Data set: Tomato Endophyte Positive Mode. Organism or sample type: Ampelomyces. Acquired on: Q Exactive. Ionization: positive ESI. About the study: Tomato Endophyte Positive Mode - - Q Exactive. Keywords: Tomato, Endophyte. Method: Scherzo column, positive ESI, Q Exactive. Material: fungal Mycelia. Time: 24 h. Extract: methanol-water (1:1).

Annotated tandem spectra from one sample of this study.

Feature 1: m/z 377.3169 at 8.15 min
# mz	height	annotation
84.0809	243
86.0965	9999	C5H12N+
120.0808	205
246.2217	345
274.2163	2068	C18H28NO+
292.2267	8588	C18H30NO2+ loss of C5H11N
377.3166	6308	precursor
Best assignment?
Composition C23H41N2O2+; not identified further. This ion alone may not settle the call.

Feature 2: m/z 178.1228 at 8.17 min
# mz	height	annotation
84.0809	168
86.0965	191
91.0543	4143	C7H7+ loss of C4H9NO
119.0492	7826	C8H7O+ loss of C3H9N
150.0550	645
154.9416	220
172.9524	1227
178.1227	9999	precursor
Which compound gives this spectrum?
Composition C11H16NO+; not identified further.
Ranked candidates for C11H16NO [M]+: [(E)-2-(4-hydroxyphenyl)ethenyl]-trimethylazanium, C[N+](C)(C)C=Cc1ccc(O)cc1 (0.12); trimethyl(phenacyl)azanium, C[N+](C)(C)CC(=O)c1ccccc1 (0.10); trimethyl-(4-methylbenzoyl)azanium, Cc1ccc(C(=O)[N+](C)(C)C)cc1 (0.06); (2-formylphenyl)methyl-trimethylazanium, C[N+](C)(C)Cc1ccccc1C=O (0.05); something else (0.67)

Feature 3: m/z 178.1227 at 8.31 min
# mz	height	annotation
84.0810	593	C5H10N+ loss of C6H6O
86.0966	728	C5H12N+ loss of C6H4O
91.0543	4043	C7H7+ loss of C4H9NO
119.0492	7475	C8H7O+ loss of C3H9N
131.0730	572
149.0892	366
150.0552	649
169.0761	319
172.9524	818
178.1228	9999	precursor
Best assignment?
Composition C11H16NO+; not identified further.
Ranked candidates for C11H16NO [M]+: (2-formylphenyl)methyl-trimethylazanium, C[N+](C)(C)Cc1ccccc1C=O (0.25); [(E)-2-(4-hydroxyphenyl)ethenyl]-trimethylazanium, C[N+](C)(C)C=Cc1ccc(O)cc1 (0.06); trimethyl(phenacyl)azanium, C[N+](C)(C)CC(=O)c1ccccc1 (0.05); trimethyl-(4-methylbenzoyl)azanium, Cc1ccc(C(=O)[N+](C)(C)C)cc1 (0.04); something else (0.60)

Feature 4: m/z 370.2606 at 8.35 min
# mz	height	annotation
72.0811	833	C4H10N+
84.0809	454	C5H10N+
86.0965	9999	C5H12N+
111.0917	718	C6H11N2+
138.1152	308
168.1132	829	C8H14N3O+
169.0757	463	C11H9N2+
211.0980	374
353.2339	5292	C21H29N4O+ loss of NH3
370.2605	9306	precursor
Annotation?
Best ion formula, uncertain: C21H32N5O+.

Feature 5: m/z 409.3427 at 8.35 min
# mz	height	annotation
84.0809	3564	C5H10N+
86.0966	9999	C5H12N+
98.0965	872	C6H12N+
114.1278	1150	C7H16N+
152.1435	641	C10H18N+
182.1905	3813	C12H24N+
199.2170	1172	C12H27N2+
237.2327	2001	C15H29N2+
324.2532	1130	C19H34NO3+ loss of C5H11N
409.3431	8568	precursor
Best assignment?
Likely formula C24H44N2O3 ([M+H]+, ion C24H45N2O3+).

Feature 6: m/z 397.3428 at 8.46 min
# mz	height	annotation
83.0857	548	C6H11+
84.0809	7446	C5H10N+
86.0966	8168	C5H12N+
103.1230	579	C5H15N2+
124.1122	749	C8H14N+
140.1434	889	C9H18N+
208.2062	9999	C14H26N+
225.2328	9779	C14H29N2+
379.3324	349
397.3429	3401	precursor
Annotation?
Likely formula C23H44N2O3 ([M+H]+, ion C23H45N2O3+).

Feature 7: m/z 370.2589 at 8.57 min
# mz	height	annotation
70.0654	574	C4H8N+
72.0811	438	C4H10N+
83.0857	693	C6H11+
84.0809	328	C5H10N+
86.0965	1121	C5H12N+
114.1027	284
324.2534	505	C19H34NO3+ loss of CH2O2
342.2643	1277	C19H36NO4+ loss of CO
352.2486	1186	C20H34NO4+ loss of H2O
370.2592	9999	precursor
Annotation?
Composition C20H36NO5+; not identified further.

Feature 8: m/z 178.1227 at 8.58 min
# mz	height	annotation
91.0543	4206	C7H7+ loss of C4H9NO
119.0492	7870	C8H7O+ loss of C3H9N
150.0551	720
172.9526	791
178.1227	9999	precursor
Annotation?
Composition C11H16NO+; not identified further.
Ranked candidates for C11H16NO [M]+: [(E)-2-(4-hydroxyphenyl)ethenyl]-trimethylazanium, C[N+](C)(C)C=Cc1ccc(O)cc1 (0.12); trimethyl(phenacyl)azanium, C[N+](C)(C)CC(=O)c1ccccc1 (0.10); trimethyl-(4-methylbenzoyl)azanium, Cc1ccc(C(=O)[N+](C)(C)C)cc1 (0.06); (2-formylphenyl)methyl-trimethylazanium, C[N+](C)(C)Cc1ccccc1C=O (0.05); something else (0.67)

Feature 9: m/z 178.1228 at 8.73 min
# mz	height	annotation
91.0543	4099	C7H7+ loss of C4H9NO
119.0492	7387	C8H7O+ loss of C3H9N
150.0550	644
172.9525	483
178.1227	9999	precursor
Which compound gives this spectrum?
Composition C11H16NO+; not identified further.
Ranked candidates for C11H16NO [M]+: [(E)-2-(4-hydroxyphenyl)ethenyl]-trimethylazanium, C[N+](C)(C)C=Cc1ccc(O)cc1 (0.12); trimethyl(phenacyl)azanium, C[N+](C)(C)CC(=O)c1ccccc1 (0.10); trimethyl-(4-methylbenzoyl)azanium, Cc1ccc(C(=O)[N+](C)(C)C)cc1 (0.06); (2-formylphenyl)methyl-trimethylazanium, C[N+](C)(C)Cc1ccccc1C=O (0.05); something else (0.67)

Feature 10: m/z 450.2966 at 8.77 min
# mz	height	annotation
81.0700	423	C6H9+
83.0857	2080	C6H11+
95.0604	536	C5H7N2+
110.0713	5009	C5H8N3+
111.0805	666	C7H11O+
112.0870	293	C5H10N3+
156.0769	1813	C6H10N3O2+
175.0965	401	C8H15O4+
404.2910	1521	C23H38N3O3+ loss of CH2O2
450.2963	9999	precursor
What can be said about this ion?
Likely formula C24H39N3O5 ([M+H]+, ion C24H40N3O5+). Class: Carboxylic acids and derivatives.

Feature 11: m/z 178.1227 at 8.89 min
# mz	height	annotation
91.0543	4123	C7H7+ loss of C4H9NO
119.0492	7826	C8H7O+ loss of C3H9N
150.0550	682
172.9526	527
178.1228	9999	precursor
Identity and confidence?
Composition C11H16NO+; not identified further.
Ranked candidates for C11H16NO [M]+: [(E)-2-(4-hydroxyphenyl)ethenyl]-trimethylazanium, C[N+](C)(C)C=Cc1ccc(O)cc1 (0.12); trimethyl(phenacyl)azanium, C[N+](C)(C)CC(=O)c1ccccc1 (0.10); trimethyl-(4-methylbenzoyl)azanium, Cc1ccc(C(=O)[N+](C)(C)C)cc1 (0.06); (2-formylphenyl)methyl-trimethylazanium, C[N+](C)(C)Cc1ccccc1C=O (0.05); something else (0.67)

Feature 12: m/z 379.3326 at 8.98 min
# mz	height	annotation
81.0701	698	C6H9+
84.0810	2771	C5H10N+
86.0966	9999	C5H12N+
91.0543	727	C7H7+
93.0699	926	C7H9+
103.1231	1114	C5H15N2+
119.0856	635	C9H11+
361.3221	2942	C23H41N2O+ loss of H2O
364.2878	3115
379.3305	6371	precursor
Identity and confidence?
Composition C23H43N2O2+; not identified further.

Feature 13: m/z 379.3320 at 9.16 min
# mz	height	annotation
72.0811	627	C4H10N+
81.0700	553	C6H9+
84.0809	2458	C5H10N+
86.0965	9999	C5H12N+
91.0542	533	C7H7+
93.0699	572	C7H9+
103.1231	737	C5H15N2+
105.0701	507	C8H9+
361.3219	5151	C23H41N2O+ loss of H2O
379.3328	529	precursor
Identity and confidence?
Likely formula C23H42N2O2 ([M+H]+, ion C23H43N2O2+).

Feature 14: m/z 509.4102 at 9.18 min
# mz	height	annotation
84.0809	1105	C5H10N+
86.0965	3127	C5H12N+
98.0965	384	C6H12N+
337.2562	529
338.2686	363
369.2542	585	C23H33N2O2+
424.3211	882	C28H42NO2+ loss of C5H11N
491.4014	512	C33H51N2O+ loss of H2O
492.3827	428	C33H50NO2+ loss of NH3
509.4122	9999	precursor
Identity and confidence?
Composition C33H53N2O2+; not identified further.

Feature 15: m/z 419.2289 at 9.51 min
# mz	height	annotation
72.0811	9999	C4H10N+
129.1023	1261	C6H13N2O+
136.0758	4851	C8H10NO+
157.0974	566	C7H13N2O2+
171.1492	611	C9H19N2O+
221.0923	1604	C11H13N2O3+
235.1441	1391	C13H19N2O2+
256.1655	481	C12H22N3O3+
263.1388	753	C14H19N2O3+
320.1604	1382	C16H22N3O4+ loss of C5H9NO
Which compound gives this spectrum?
Likely formula C21H30N4O5 ([M+H]+, ion C21H31N4O5+).
Ranked candidates for C21H30N4O5 [M+H]+: CC(C)C1NC(=O)CNC(=O)C(Cc2ccc(O)cc2)NC(=O)C(C(C)C)NC1=O (in silico) (0.17); CC(C)C1NC(=O)C(Cc2ccc(O)cc2)NC(=O)CNC(=O)C(C(C)C)NC1=O (in silico) (0.07); something else (0.76)

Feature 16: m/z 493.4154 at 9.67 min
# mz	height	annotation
83.0857	231	C6H11+
84.0810	426	C5H10N+
86.0966	1046	C5H12N+
268.1689	229	C18H22NO+
283.1919	211	C19H25NO+•
353.2591	1278	C23H33N2O+
368.2827	452	C24H36N2O+•
408.3263	413	C28H42NO+ loss of C5H11N
476.3894	223	C33H50NO+ loss of NH3
493.4159	9999	precursor
Annotation?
Likely formula C33H52N2O ([M+H]+, ion C33H53N2O+).

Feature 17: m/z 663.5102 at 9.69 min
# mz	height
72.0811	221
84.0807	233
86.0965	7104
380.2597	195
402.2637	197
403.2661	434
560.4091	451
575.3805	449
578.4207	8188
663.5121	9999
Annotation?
Unassigned.

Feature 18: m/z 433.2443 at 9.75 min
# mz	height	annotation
72.0811	8349	C4H10N+
136.0757	9999	C8H10NO+
143.1180	1659	C7H15N2O+
171.1129	1444	C8H15N2O2+
171.1493	1357	C9H19N2O+
207.1129	3454	C11H15N2O2+
235.1079	4472	C12H15N2O3+
235.1444	2023	C13H19N2O2+
263.1387	1854	C14H19N2O3+
334.1760	2064	C17H24N3O4+ loss of C5H9NO
What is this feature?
Likely formula C22H32N4O5 ([M+H]+, ion C22H33N4O5+). Class: Carboxylic acids and derivatives.
Ranked candidates for C22H32N4O5 [M+H]+: CC1NC(=O)C(Cc2ccc(O)cc2)NC(=O)C(C(C)C)NC(=O)C(C(C)C)NC1=O (in silico) (0.09); CC1NC(=O)C(C(C)C)NC(=O)C(C(C)C)NC(=O)C(Cc2ccc(O)cc2)NC1=O (in silico) (0.08); something else (0.83)

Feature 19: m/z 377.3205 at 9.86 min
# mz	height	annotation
81.0700	6479	C6H9+
83.0857	8124	C6H11+
125.1325	2702	C9H17+
157.1013	2573	C12H13+
183.1168	3308	C14H15+
251.1795	5068	C19H23+
252.1872	3615	C19H24+•
253.1951	3523	C19H25+
293.2260	3086	C22H29+ loss of C6H12
377.3206	9999	precursor
Identity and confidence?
Composition C28H41+; not identified further. Class: Steroids and steroid derivatives.
Ranked candidates: CC(C)C(C)C=CC(C)C1CCC2C3=CC=C4C=CCCC4(C)C3=CCC21C as [M+H]+ (0.10); 1alpha-hydroxyvitamin D2, C=C1C(=CC=C2CCCC3(C)C2CCC3C(C)C=CC(C)C(C)C)CC(O)CC1O as [M+H-2H2O]+ (0.03); something else (0.87)

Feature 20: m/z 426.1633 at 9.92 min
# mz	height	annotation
86.0965	727	C5H12N+
146.0924	1921	C5H12N3O2+
150.0401	5869	C4H8NO5+
167.0428	2881	C5H8N2NaO3+
282.1097	7509
323.1365	9999	C17H20N2NaO3+
349.1527	998	C19H22N2NaO3+ loss of CH3NO3
365.1474	1328	C19H22N2NaO4+ loss of CH3NO2
408.1534	3230	C20H23N3NaO5+ loss of H2O
426.1637	5082	precursor
What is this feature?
Likely formula C20H25N3O6 ([M+Na]+, ion C20H25N3NaO6+).

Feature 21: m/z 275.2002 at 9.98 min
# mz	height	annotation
81.0700	1961	C6H9+
91.0543	4670	C7H7+
105.0699	6821	C8H9+
119.0856	5585	C9H11+
131.0856	1861	C10H11+
133.1012	3176	C10H13+
147.1169	3586	C11H15+
159.1169	2325	C12H15+
161.1326	1852	C12H17+
275.2003	9999	precursor
Best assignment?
Composition C18H27O2+; not identified further. Class: Fatty Acyls.

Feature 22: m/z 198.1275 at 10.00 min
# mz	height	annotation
115.0543	144
142.0652	4243	C10H8N+ loss of C4H8
156.0810	291	C11H10N+ loss of C3H6
160.0758	3527
198.1278	9999	precursor
What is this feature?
Composition C14H16N+; not identified further.

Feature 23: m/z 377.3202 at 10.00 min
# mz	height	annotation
81.0701	6938	C6H9+
83.0857	8315	C6H11+
125.1324	2641	C9H17+
157.1013	2878	C12H13+
183.1169	3313	C14H15+
251.1794	5556	C19H23+
252.1871	2968	C19H24+•
253.1948	3364	C19H25+
293.2263	2961	C22H29+ loss of C6H12
377.3201	9999	precursor
What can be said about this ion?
Composition C28H41+; not identified further. Class: Steroids and steroid derivatives.
Ranked candidates: CC(C)C(C)C=CC(C)C1CCC2C3=CC=C4C=CCCC4(C)C3=CCC21C as [M+H]+ (0.10); 1alpha-hydroxyvitamin D2, C=C1C(=CC=C2CCCC3(C)C2CCC3C(C)C=CC(C)C(C)C)CC(O)CC1O as [M+H-2H2O]+ (0.03); something else (0.87)

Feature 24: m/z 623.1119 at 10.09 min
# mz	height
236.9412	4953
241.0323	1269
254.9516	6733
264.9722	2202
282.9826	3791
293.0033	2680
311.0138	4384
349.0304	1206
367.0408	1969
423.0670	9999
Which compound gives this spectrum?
No annotation.

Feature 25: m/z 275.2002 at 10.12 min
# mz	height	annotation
81.0701	1775	C6H9+
91.0543	4296	C7H7+
105.0700	5864	C8H9+
119.0856	4953	C9H11+
133.1012	3154	C10H13+
145.1013	1478	C11H13+
147.1169	3371	C11H15+
159.1170	2597	C12H15+
161.1327	1743	C12H17+
275.2003	9999	precursor
Identity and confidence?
Composition C18H27O2+; not identified further.

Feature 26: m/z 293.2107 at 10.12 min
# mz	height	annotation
79.0544	3020	C6H7+
81.0701	3640	C6H9+
83.0857	4497	C6H11+
93.0699	4345	C7H9+
95.0492	4001	C6H7O+
95.0856	2925	C7H11+
111.0804	3864	C7H11O+
163.1119	4248	C11H15O+
275.2004	7074	C18H27O2+ loss of H2O
293.2100	9999	precursor
What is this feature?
Composition C18H29O3+; not identified further.

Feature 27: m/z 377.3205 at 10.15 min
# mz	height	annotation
81.0701	6122	C6H9+
83.0857	7201	C6H11+
125.1326	2457	C9H17+
157.1013	2195	C12H13+
183.1170	2844	C14H15+
251.1794	4741	C19H23+
252.1873	2927	C19H24+•
253.1948	2500	C19H25+
293.2262	2800	C22H29+ loss of C6H12
377.3204	9999	precursor
Which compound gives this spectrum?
Composition C28H41+; not identified further. Class: Steroids and steroid derivatives.
Ranked candidates: CC(C)C(C)C=CC(C)C1CCC2C3=CC=C4C=CCCC4(C)C3=CCC21C as [M+H]+ (0.10); 1alpha-hydroxyvitamin D2, C=C1C(=CC=C2CCCC3(C)C2CCC3C(C)C=CC(C)C(C)C)CC(O)CC1O as [M+H-2H2O]+ (0.03); something else (0.87)

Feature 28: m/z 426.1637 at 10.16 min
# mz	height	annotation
86.0965	1700	C5H12N+
150.0401	2313	C4H8NO5+
167.0429	923	C5H8N2NaO3+
208.2061	1377
254.2115	7685
282.1097	2619
323.1365	9999	C17H20N2NaO3+
324.1216	815	C17H19NNaO4+
408.1534	1769	C20H23N3NaO5+ loss of H2O
426.1638	3200	precursor
Identity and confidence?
Likely formula C20H25N3O6 ([M+Na]+, ion C20H25N3NaO6+).

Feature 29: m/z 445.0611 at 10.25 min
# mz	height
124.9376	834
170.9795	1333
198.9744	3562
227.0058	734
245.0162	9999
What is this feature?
No confident match or formula.

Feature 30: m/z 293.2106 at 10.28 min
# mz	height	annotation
79.0545	5815	C6H7+
81.0701	5361	C6H9+
93.0700	6728	C7H9+
95.0856	4099	C7H11+
97.0649	5122	C6H9O+
111.0806	4265	C7H11O+
121.1013	8896	C9H13+
163.1120	4841	C11H15O+
275.2004	9862	C18H27O2+ loss of H2O
293.2105	9999	precursor
What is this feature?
Composition C18H29O3+; not identified further.

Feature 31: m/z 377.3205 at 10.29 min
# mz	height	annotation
81.0701	6015	C6H9+
83.0857	7558	C6H11+
125.1325	2527	C9H17+
157.1015	2549	C12H13+
183.1169	2937	C14H15+
251.1795	4941	C19H23+
252.1874	2822	C19H24+•
253.1951	2873	C19H25+
293.2260	3034	C22H29+ loss of C6H12
377.3206	9999	precursor
Which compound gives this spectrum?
Composition C28H41+; not identified further. Class: Steroids and steroid derivatives.
Ranked candidates: CC(C)C(C)C=CC(C)C1CCC2C3=CC=C4C=CCCC4(C)C3=CCC21C as [M+H]+ (0.10); 1alpha-hydroxyvitamin D2, C=C1C(=CC=C2CCCC3(C)C2CCC3C(C)C=CC(C)C(C)C)CC(O)CC1O as [M+H-2H2O]+ (0.03); something else (0.87)

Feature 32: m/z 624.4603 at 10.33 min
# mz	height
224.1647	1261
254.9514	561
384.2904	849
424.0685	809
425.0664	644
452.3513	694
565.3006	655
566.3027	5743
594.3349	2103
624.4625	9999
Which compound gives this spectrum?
No confident match or formula.

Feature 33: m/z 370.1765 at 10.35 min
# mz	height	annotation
128.0581	9999
145.0608	5029	C5H9N2O3+
198.1278	9657	C14H16N+
225.0665	6220	C13H9N2O2+
227.0819	5795	C13H11N2O2+
253.0980	3869	C15H13N2O2+
279.1491	3066	C18H19N2O+ loss of C2H5NO3
281.1283	6025	C17H17N2O2+ loss of C3H7NO2
309.1595	6347	C19H21N2O2+ loss of CH3NO2
337.1547	3857
Annotation?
Best ion formula, uncertain: C20H24N3O4+.

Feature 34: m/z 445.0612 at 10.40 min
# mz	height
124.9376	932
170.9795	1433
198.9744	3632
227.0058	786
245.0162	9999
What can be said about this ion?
Not annotated.

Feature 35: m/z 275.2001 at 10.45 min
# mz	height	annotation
81.0700	1844	C6H9+
91.0542	1720	C7H7+
93.0699	2041	C7H9+
95.0855	2043	C7H11+
105.0699	2099	C8H9+
119.0856	2311	C9H11+
133.1012	2732	C10H13+
147.1169	2922	C11H15+
161.1326	1634	C12H17+
275.2003	9999	precursor
What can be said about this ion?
Composition C18H27O2+; not identified further.

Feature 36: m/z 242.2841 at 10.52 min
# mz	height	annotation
71.0859	2381	C5H11+
85.1013	1588	C6H13+
98.9844	175
127.0155	111
158.0601	104
214.1224	184
242.2844	9999	precursor
What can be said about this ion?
Composition C16H36N+; not identified further. Class: Organonitrogen compounds.

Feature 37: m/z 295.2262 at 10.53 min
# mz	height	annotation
79.0545	3186	C6H7+
81.0701	9628	C6H9+
83.0857	7655	C6H11+
93.0700	5268	C7H9+
95.0856	5385	C7H11+
107.0857	2932	C8H11+
121.1012	4226	C9H13+
161.1327	2810	C12H17+
259.2056	2763	C18H27O+ loss of 2 H2O
277.2160	9999	C18H29O2+ loss of H2O
Identity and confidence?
Composition C18H31O3+; not identified further.

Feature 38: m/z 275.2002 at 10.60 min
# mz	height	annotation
81.0700	1588	C6H9+
91.0542	1606	C7H7+
93.0699	1402	C7H9+
95.0856	1548	C7H11+
105.0700	1791	C8H9+
119.0857	2256	C9H11+
133.1013	2317	C10H13+
147.1169	2614	C11H15+
161.1327	1550	C12H17+
275.2003	9999	precursor
Annotation?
Composition C18H27O2+; not identified further.
